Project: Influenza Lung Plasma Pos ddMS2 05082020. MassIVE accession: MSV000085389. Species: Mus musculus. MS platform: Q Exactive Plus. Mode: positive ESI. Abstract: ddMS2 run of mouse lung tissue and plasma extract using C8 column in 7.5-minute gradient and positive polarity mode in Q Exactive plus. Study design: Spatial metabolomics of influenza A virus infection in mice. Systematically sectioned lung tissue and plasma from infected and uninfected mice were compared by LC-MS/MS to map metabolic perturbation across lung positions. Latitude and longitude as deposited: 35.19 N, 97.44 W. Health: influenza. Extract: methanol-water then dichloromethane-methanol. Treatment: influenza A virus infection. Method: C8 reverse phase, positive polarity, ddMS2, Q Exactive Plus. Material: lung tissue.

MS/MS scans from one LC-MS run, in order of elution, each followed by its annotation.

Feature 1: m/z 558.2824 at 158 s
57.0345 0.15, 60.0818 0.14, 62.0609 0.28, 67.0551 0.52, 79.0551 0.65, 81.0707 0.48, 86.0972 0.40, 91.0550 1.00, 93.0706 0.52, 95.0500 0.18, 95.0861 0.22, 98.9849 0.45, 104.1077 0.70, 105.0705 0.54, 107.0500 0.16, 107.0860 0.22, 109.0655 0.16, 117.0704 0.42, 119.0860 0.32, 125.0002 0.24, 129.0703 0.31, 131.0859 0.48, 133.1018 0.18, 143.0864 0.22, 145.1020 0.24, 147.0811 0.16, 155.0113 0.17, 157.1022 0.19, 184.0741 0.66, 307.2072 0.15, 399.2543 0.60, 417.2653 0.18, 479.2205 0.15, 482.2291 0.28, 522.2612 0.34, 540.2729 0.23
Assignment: C27H45NO9P+ fits the precursor and fragments; [M+H]+ of C27H44NO9P. Structure not assigned.

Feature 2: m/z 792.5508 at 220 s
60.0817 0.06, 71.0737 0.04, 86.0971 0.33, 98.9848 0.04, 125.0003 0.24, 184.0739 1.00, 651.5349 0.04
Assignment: Composition C45H79NO8P+; not identified further. Likely class: Glycerophospholipids.

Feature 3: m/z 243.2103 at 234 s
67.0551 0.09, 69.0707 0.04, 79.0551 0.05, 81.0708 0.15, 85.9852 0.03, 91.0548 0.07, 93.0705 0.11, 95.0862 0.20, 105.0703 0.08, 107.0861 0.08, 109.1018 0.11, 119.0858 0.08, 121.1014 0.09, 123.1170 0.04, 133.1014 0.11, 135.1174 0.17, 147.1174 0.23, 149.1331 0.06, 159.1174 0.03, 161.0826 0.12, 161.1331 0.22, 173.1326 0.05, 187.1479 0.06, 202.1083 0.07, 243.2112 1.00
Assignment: Composition C18H27+; not identified further.

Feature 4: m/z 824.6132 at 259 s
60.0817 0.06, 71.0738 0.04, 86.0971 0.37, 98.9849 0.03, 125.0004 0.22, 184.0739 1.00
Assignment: Composition C47H87NO8P+; not identified further. Likely class: Glycerophospholipids.
